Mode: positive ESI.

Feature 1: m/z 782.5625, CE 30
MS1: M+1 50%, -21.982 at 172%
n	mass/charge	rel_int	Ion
1	782.563	50	C42H82NNaO8P+ (precursor)
2	724.493	9
3	723.489	34
4	600.501	8
5	599.498	33
6	577.516	15	C35H70NaO4+
7	184.073	20
8	146.981	100	C2H5NaO4P+
9	95.086	8	C7H11+
10	86.097	42	C5H12N+
11	83.086	6	C6H11+
12	81.070	6	C6H9+
13	71.086	6	C5H11+
14	57.071	7	C4H9+
Call: Lipid PC 34:1 (C42H82NO8P, [M+Na]+); chains and positions are not fixed. Estimated probability 0.93. Eluted at 751 s.

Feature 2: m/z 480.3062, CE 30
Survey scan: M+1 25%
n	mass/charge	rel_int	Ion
1	340.291	19
2	339.288	100	C21H39O3+
3	135.116	4	C10H15+
4	121.101	5	C9H13+
5	109.101	4	C8H13+
6	97.101	6	C7H13+
7	95.086	8	C7H11+
8	83.086	9	C6H11+
9	81.070	7	C6H9+
10	69.070	9	C5H9+
11	67.055	4	C5H7+
12	57.071	4	C4H9+
13	57.034	4	C3H5O+
Call: Level 3: LPE 18:1 | C23H46NO7P | [M+H]+. Eluted at 743 s.

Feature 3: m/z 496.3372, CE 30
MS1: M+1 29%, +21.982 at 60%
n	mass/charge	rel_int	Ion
1	496.338	4	C24H51NO7P+ (precursor)
2	184.073	100	C5H15NO4P+
3	86.097	7	C5H12N+
Call: Level 3: LPC 16:0 | C24H50NO7P | [M+H]+. Eluted at 753 s.

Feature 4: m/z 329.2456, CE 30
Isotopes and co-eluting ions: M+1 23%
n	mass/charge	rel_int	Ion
1	329.246	100	C22H33O2+ (precursor)
2	215.178	8
3	175.147	9	C13H19+
4	161.132	10	C12H17+
5	147.116	10	C11H15+
6	135.116	9	C10H15+
7	133.101	11	C10H13+
8	131.085	9	C10H11+
9	121.101	11	C9H13+
10	109.101	9	C8H13+
11	107.085	8	C8H11+
12	95.086	11	C7H11+
13	93.070	10	C7H9+
14	81.070	11	C6H9+
Call: The ion is C22H33O2+. Likely class: Fatty Acyls. Estimated probability 1.00. Eluted at 780 s.

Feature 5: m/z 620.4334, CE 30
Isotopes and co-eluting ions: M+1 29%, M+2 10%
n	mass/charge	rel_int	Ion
1	620.435	20	C32H62NO10+ (precursor)
2	603.407	27
3	491.282	9
4	321.241	9	C20H33O3+
5	277.215	39
6	233.189	29	C16H25O+
7	177.112	26	C8H17O4+
8	165.090	16	C10H13O2+
9	147.080	11	C10H11O+
10	133.085	70	C6H13O3+
11	121.065	19	C8H9O+
12	89.060	100	C4H9O2+
13	87.044	17	C4H7O2+
14	57.071	50	C4H9+
Call: Likely formula C32H58O10 ([M+NH4]+, ion C32H62NO10+). Estimated probability 1.00. Eluted at 745 s.
Possible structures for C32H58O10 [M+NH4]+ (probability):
- Igepal CA, CC(C)(C)CC(C)(C)c1ccc(OCCOCCOCCOCCOCCOCCOCCOCCOCCO)cc1 0.48
- CCCCCCCCc1ccc(OCCOCCOCCOCCOCCOCCOCCOCCOCCO)cc1 0.10
- something else 0.42

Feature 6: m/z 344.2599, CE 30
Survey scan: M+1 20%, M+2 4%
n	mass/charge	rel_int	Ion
1	344.260	100	C19H38NO2S+ (precursor)
2	327.233	12
3	298.255	18
4	240.267	27	C16H34N+
5	109.101	7	C8H13+
6	101.042	5	C5H9S+
7	97.101	7	C7H13+
8	95.086	11	C7H11+
9	87.027	10	C4H7S+
10	83.086	12	C6H11+
11	81.070	9	C6H9+
12	76.022	7	C2H6NS+
13	69.070	9	C5H9+
14	67.055	5	C5H7+
Call: Likely formula C19H37NO2S ([M+H]+, ion C19H38NO2S+). Likely class: Carboxylic acids and derivatives. Estimated probability 0.96. Eluted at 749 s.
Possible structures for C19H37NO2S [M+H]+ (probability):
- CCCCCCCCCCCCCCCC1NC(C(=O)O)CS1 (in silico) 0.21
- something else 0.79

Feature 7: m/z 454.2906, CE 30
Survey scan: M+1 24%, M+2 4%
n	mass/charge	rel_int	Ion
1	436.280	4	C21H43NO6P+ (H2O lost)
2	393.239	5	C19H38O6P+ (C2H7NO lost)
3	314.276	15
4	313.272	100
5	282.278	9
6	155.010	6	C3H8O5P+
7	85.101	4	C6H13+
8	71.086	6	C5H11+
9	62.061	20	C2H8NO+
10	57.071	5	C4H9+
Call: lysophosphatidylethanolamine; LPE 16:0; C21H44NO7P; [M+H]+. Eluted at 742 s.

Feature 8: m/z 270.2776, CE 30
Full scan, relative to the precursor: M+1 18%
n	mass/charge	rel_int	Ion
1	270.278	100	C17H36NO+ (precursor)
2	85.101	5	C6H13+
3	71.086	7	C5H11+
4	57.071	9	C4H9+
Call: The ion is C17H36NO+. Estimated probability 1.00. Eluted at 756 s.

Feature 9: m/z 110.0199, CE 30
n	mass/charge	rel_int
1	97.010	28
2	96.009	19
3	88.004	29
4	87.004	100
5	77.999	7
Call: No annotation. Eluted at 736 s.

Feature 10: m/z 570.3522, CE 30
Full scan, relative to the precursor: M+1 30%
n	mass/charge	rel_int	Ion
1	570.352	24	C30H53NO7P+ (precursor)
2	552.342	5
3	184.073	100	C5H15NO4P+
4	124.999	7	C2H6O4P+
5	104.107	76	C5H14NO+
6	86.097	17	C5H12N+
7	60.081	5	C3H10N+
Call: LPC 22:5, C30H52NO7P, [M+H]+; lysophosphatidylcholine by its class-specific fragments. Eluted at 734 s.

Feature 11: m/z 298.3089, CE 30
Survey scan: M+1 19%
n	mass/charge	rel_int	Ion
1	298.309	100	C19H40NO+ (precursor)
2	256.262	2
3	130.122	1	C7H16NO+
4	88.076	1	C4H10NO+
5	85.102	3	C6H13+
6	71.086	4	C5H11+
7	57.071	6	C4H9+
Call: Likely formula C19H39NO ([M+H]+, ion C19H40NO+). Estimated probability 0.96. Eluted at 766 s.

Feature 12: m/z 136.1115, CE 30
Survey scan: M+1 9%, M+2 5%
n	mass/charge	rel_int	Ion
1	136.112	100	C9H14N+ (precursor)
2	121.088	3	C8H11N+•
3	109.010	1
4	67.055	1	C5H7+ (C4H7N lost)
Call: The ion is C9H14N+. Estimated probability 1.00. Eluted at 757 s.

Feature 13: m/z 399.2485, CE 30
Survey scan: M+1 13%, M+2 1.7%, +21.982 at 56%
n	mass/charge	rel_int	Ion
1	399.249	12	C18H40O7P+ (precursor)
2	300.164	5
3	299.160	50
4	200.076	4
5	199.072	100	C6H16O5P+
6	143.010	15	C2H8O5P+
7	125.000	5	C2H6O4P+
8	101.096	48	C6H13O+ (*CCOCCCC)
9	98.984	12	H4O4P+
10	83.086	26	C6H11+
11	59.050	6	C3H7O+
12	57.071	63	C4H9+ (*CCCC)
13	55.055	22	C4H7+
Call: Tri(butoxyethyl)phosphate, CCCCOCCOP(=O)(OCCOCCCC)OCCOCCCC; C18H39O7P, [M+H]+. No standard was run. Likely class: Organic phosphoric acids and derivatives. Estimated probability 0.97. Eluted at 745 s.
Possible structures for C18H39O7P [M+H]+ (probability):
- Tri(butoxyethyl)phosphate, CCCCOCCOP(=O)(OCCOCCCC)OCCOCCCC 0.97
- something else 0.03

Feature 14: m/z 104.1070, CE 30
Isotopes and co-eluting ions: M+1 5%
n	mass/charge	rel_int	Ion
1	104.107	100	C5H14NO+ (precursor)
2	60.081	27	C3H10N+ (C2H4O lost)
3	58.066	4	C3H8N+ (C2H6O lost)
Call: The ion is C5H14NO+. Likely class: Organonitrogen compounds. Possibly formed in the source. Estimated probability 1.00. Eluted at 764 s.

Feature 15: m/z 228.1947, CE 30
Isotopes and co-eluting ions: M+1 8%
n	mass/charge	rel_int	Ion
1	228.195	20	C13H26NO2+ (precursor)
2	211.169	12	C13H23O2+ (NH3 lost)
3	193.158	32	C13H21O+ (H2O + NH3 lost)
4	175.147	68	C13H19+ (2 H2O + NH3 lost)
5	133.101	17	C10H13+ (C3H13NO2 lost)
6	119.085	13	C9H11+
7	109.101	62	C8H13+
8	97.101	34	C7H13+
9	95.086	100	C7H11+
10	83.086	48	C6H11+
11	81.070	44	C6H9+
12	69.070	20	C5H9+
13	67.055	27	C5H7+
14	55.055	14	C4H7+
Call: The ion is C13H26NO2+. Likely class: Fatty Acyls. Estimated probability 1.00. Eluted at 738 s.

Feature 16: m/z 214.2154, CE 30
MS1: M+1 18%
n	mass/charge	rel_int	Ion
1	214.216	100	C13H28NO+ (precursor)
2	116.107	1	C6H14NO+ (C7H14 lost)
3	102.091	3	C5H12NO+
4	95.086	1	C7H11+
5	88.076	1	C4H10NO+
6	85.101	1	C6H13+
7	71.086	1	C5H11+
8	58.029	1	C2H4NO+
9	57.071	1	C4H9+
Call: The ion is C13H28NO+. Likely class: Fatty Acyls. Estimated probability 1.00. Eluted at 741 s.

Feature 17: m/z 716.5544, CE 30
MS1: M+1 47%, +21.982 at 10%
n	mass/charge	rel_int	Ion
1	575.500	9
2	184.073	100	C5H15NO4P+
3	86.097	7	C5H12N+
Call: [M+H]+ of PC O-32:2, C40H78NO7P (rule-based lipid annotation). Eluted at 734 s.

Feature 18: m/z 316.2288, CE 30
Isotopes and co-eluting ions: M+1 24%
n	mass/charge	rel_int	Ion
1	316.229	100	C17H34NO2S+ (precursor)
2	299.203	19	C17H31O2S+ (NH3 lost)
3	270.224	19
4	212.236	33	C14H30N+
5	109.101	8	C8H13+
6	101.042	6	C5H9S+
7	97.101	8	C7H13+
8	95.086	15	C7H11+
9	87.027	13	C4H7S+
10	83.086	9	C6H11+
11	81.070	13	C6H9+
12	76.022	8	C2H6NS+
13	69.070	14	C5H9+
14	67.055	6	C5H7+
Call: Likely formula C17H33NO2S ([M+H]+, ion C17H34NO2S+). Likely class: Carboxylic acids and derivatives. Estimated probability 0.97. Eluted at 770 s.
Possible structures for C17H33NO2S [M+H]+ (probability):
- 2-tridecyl-1,3-thiazolidine-4-carboxylic acid, CCCCCCCCCCCCCC1NC(C(=O)O)CS1 0.42
- something else 0.58

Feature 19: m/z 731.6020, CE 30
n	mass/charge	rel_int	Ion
1	184.073	100	C5H15NO4P+
2	86.097	8	C5H12N+
Call: The ion is C41H84N2O6P+. Estimated probability 1.00. Eluted at 734 s.

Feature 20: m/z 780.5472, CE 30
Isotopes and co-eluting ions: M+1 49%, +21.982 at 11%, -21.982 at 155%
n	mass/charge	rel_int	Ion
1	780.547	52	C42H80NNaO8P+ (precursor)
2	722.477	10
3	721.474	35
4	598.486	11
5	597.482	40
6	575.500	16	C35H68NaO4+
7	184.073	68
8	146.981	100	C2H5NaO4P+
9	95.086	8	C7H11+
10	86.097	48	C5H12N+
11	83.086	6	C6H11+
12	81.070	8	C6H9+
13	69.070	6	C5H9+
14	67.055	5	C5H7+
Call: Likely formula C42H80NO8P ([M+Na]+, ion C42H80NNaO8P+). Estimated probability 0.96. Eluted at 751 s.

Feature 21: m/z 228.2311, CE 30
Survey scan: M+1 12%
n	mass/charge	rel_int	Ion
1	228.231	100	C14H30NO+ (precursor)
2	116.107	1	C6H14NO+
3	109.101	1	C8H13+
4	102.091	4	C5H12NO+
5	95.086	1	C7H11+
6	88.076	8	C4H10NO+
7	85.101	1	C6H13+
8	83.086	1	C6H11+
9	74.060	2	C3H8NO+
10	71.086	1	C5H11+
11	69.070	1	C5H9+
12	60.045	2	C2H6NO+
13	57.071	3	C4H9+
Call: Tetradecanamide, CCCCCCCCCCCCCC(N)=O or a close isomer (C14H29NO, [M+H]+). Likely class: Fatty Acyls. Estimated probability 0.91. Eluted at 759 s.
Possible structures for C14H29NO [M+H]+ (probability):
- Tetradecanamide, CCCCCCCCCCCCCC(N)=O 0.91
- something else 0.09

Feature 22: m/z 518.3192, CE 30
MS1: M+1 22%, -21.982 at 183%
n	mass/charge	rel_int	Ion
1	518.319	49	C24H50NNaO7P+ (precursor)
2	460.249	10
3	459.246	67
4	314.275	8
5	313.272	48
6	146.981	100	C2H5NaO4P+
7	104.107	5	C5H14NO+
8	95.086	6	C7H11+
9	86.097	34	C5H12N+
10	85.101	6	C6H13+
11	83.086	4	C6H11+
12	71.086	9	C5H11+
13	57.071	10	C4H9+
Call: Lipid LPC 16:0 (C24H50NO7P, [M+Na]+); chains and positions are not fixed. Estimated probability 0.91. Eluted at 751 s.

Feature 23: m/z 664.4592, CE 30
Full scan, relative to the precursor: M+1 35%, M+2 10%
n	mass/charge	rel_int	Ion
1	664.459	23	C34H66NO11+ (precursor)
2	647.433	23
3	321.241	10
4	277.215	40
5	233.189	28	C16H25O+
6	184.073	10
7	177.112	25	C8H17O4+
8	165.090	13	C10H13O2+
9	147.080	12	C10H11O+
10	133.085	70	C6H13O3+
11	121.065	18	C8H9O+
12	89.060	100	C4H9O2+
13	87.044	19	C4H7O2+
14	57.071	47	C4H9+
Call: Likely formula C34H62O11 ([M+NH4]+, ion C34H66NO11+). Likely class: Benzene and substituted derivatives. Estimated probability 1.00. Eluted at 744 s.
Possible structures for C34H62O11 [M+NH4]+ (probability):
- Oxtoxynol-10, CC(C)(C)CC(C)(C)c1ccc(OCCOCCOCCOCCOCCOCCOCCOCCOCCOCCO)cc1 0.48
- CCCCCCCCc1ccc(OCCOCCOCCOCCOCCOCCOCCOCCOCCOCCO)cc1 0.10
- something else 0.42

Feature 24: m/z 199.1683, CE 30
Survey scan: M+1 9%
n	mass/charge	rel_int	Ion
1	112.120	7
2	111.117	100	C8H15+ (C4H8O2 lost)
3	100.076	4
4	74.097	15
5	71.050	7	C4H7O+
6	69.070	98	C5H9+
7	55.055	9	C4H7+
Call: The ion is C12H23O2+. Estimated probability 1.00. Eluted at 776 s.
Possible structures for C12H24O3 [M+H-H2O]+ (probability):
- CC(C)C(=O)OCC(C)(C)C(O)C(C)C 0.16
- something else 0.84

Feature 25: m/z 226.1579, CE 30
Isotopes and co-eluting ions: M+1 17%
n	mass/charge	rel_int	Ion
1	226.158	100	C16H20N+ (precursor)
2	170.096	1	C12H12N+ (C4H8 lost)
3	149.119	1	C10H15N+•
4	134.096	2	C9H12N+ (C7H8 lost)
5	57.070	1	C4H9+
Call: The ion is C16H20N+. Likely class: Benzene and substituted derivatives. Estimated probability 1.00. Eluted at 754 s.

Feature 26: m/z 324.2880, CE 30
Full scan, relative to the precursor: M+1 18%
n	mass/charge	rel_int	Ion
1	324.289	20	C20H38NO2+ (precursor)
2	307.260	4
3	306.277	4
4	284.293	7
5	109.101	4	C8H13+
6	95.086	9	C7H11+
7	81.070	8	C6H9+
8	67.055	6	C5H7+
9	62.061	100	C2H8NO+
Call: Lipid NAE 18:2 (C20H37NO2, [M+H]+); chains and positions are not fixed. Estimated probability 0.98. Eluted at 766 s.

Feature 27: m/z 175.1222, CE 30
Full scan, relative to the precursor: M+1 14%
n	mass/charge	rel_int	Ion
1	175.122	100	C11H15N2+ (precursor)
2	146.083	3	C9H10N2+•
3	133.101	1	C10H13+ (CH2N2 lost)
4	119.085	1	C9H11+ (C2H4N2 lost)
Call: The ion is C11H15N2+. Estimated probability 0.97. Eluted at 737 s.

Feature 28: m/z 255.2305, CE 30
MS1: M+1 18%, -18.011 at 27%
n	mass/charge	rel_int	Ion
1	237.220	45	C16H29O+ (H2O lost)
2	219.210	83	C16H27+ (2 H2O lost)
3	149.132	57
4	135.116	59	C10H15+
5	124.112	48
6	121.101	40	C9H13+
7	97.101	72	C7H13+
8	95.086	50	C7H11+
9	85.101	44	C6H13+
10	83.086	92	C6H11+
11	81.070	47	C6H9+
12	71.086	77	C5H11+
13	69.070	82	C5H9+
14	57.071	100	C4H9+
Call: The ion is C16H31O2+. Likely class: Fatty Acyls. Estimated probability 1.00. Eluted at 741 s.

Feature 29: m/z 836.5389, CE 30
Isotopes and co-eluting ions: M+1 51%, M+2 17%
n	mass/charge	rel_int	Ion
1	652.534	25
2	651.531	76
3	184.073	100
4	131.085	8	C10H11+
5	105.070	8	C8H9+
6	95.086	14	C7H11+
7	93.070	10	C7H9+
8	91.054	12	C7H7+
9	86.097	9
10	85.101	9	C6H13+
11	81.070	12	C6H9+
12	79.055	10	C6H7+
13	71.086	13	C5H11+
14	67.055	11	C5H7+
Call: Level 3: PS 40:6 | C46H78NO10P | [M+H]+. Eluted at 734 s.

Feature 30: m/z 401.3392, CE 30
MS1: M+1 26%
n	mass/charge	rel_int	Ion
1	401.340	100	C27H45O2+ (precursor)
2	384.332	2
3	383.329	10	C27H43O+ (H2O lost)
4	365.318	6
5	175.111	6	C12H15O+
6	159.116	3	C12H15+
7	157.101	3	C12H13+
8	135.116	3	C10H15+
9	109.101	5	C8H13+
10	107.085	3	C8H11+
11	95.086	10	C7H11+
12	83.086	3	C6H11+
13	81.070	9	C6H9+
14	69.070	3	C5H9+
Call: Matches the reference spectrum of 7-Oxocholesterol. Formula C27H44O2, ion [M+H]+, structure CC(C)CCCC(C)C1CCC2C3C(=O)C=C4CC(O)CCC4(C)C3CCC12C. Class: Steroids and steroid derivatives. Eluted at 778 s.

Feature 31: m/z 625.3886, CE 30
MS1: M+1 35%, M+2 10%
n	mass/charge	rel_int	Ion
1	625.390	100	C32H58NaO10+ (precursor)
2	199.093	1	C8H16NaO4+
3	67.880	1
Call: Likely formula C32H58O10 ([M+Na]+, ion C32H58NaO10+). Another ion of the same compound would help confirm this. Estimated probability 0.93. Eluted at 745 s.

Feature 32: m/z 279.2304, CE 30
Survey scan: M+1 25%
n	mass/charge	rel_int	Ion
1	279.230	51	C18H31O2+ (precursor)
2	263.236	57
3	245.225	40
4	149.023	59
5	137.132	25	C10H17+
6	123.117	54	C9H15+
7	121.101	18	C9H13+
8	109.101	79	C8H13+
9	97.101	24	C7H13+
10	95.086	99	C7H11+
11	83.086	32	C6H11+
12	81.070	100	C6H9+
13	69.070	33	C5H9+
14	67.055	66	C5H7+
Call: The ion is C18H31O2+. Likely class: Fatty Acyls. Estimated probability 1.00. Eluted at 776 s.

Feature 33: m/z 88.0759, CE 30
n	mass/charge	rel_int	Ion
1	88.076	100	C4H10NO+ (precursor)
2	72.045	8	C3H6NO+ (CH4 lost)
3	71.049	2	C4H7O+ (NH3 lost)
4	71.013	1
5	70.066	15	C4H8N+ (H2O lost)
6	61.029	2
7	60.045	2	C2H6NO+ (C2H4 lost)
8	56.050	1	C3H6N+ (CH4O lost)
9	55.055	5
10	53.039	1	C4H5+ (H2O + NH3 lost)
11	53.003	1
Call: The ion is C4H10NO+. Estimated probability 0.92. Eluted at 740 s.
Possible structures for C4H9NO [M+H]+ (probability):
- Isobutyramide, CC(C)C(N)=O 0.17
- Dimethylacetamide, CC(=O)N(C)C 0.17
- Butyramide, CCCC(N)=O 0.13
- 2-amino-2-methylcyclopropan-1-ol, CC1(N)CC1O 0.04
- butanal oxime, CCCC=NO 0.04
- something else 0.45

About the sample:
Source: Homo sapiens
Run details: material: colorectal cancer cells; strain: RKO; treatment: nicotinamide 10 mM for 6 h, then pyruvate deprivation; method: positive mode, HSS T3 reversed phase; time: 72 h pyruvate deprivation; genotype: wild-type
Title: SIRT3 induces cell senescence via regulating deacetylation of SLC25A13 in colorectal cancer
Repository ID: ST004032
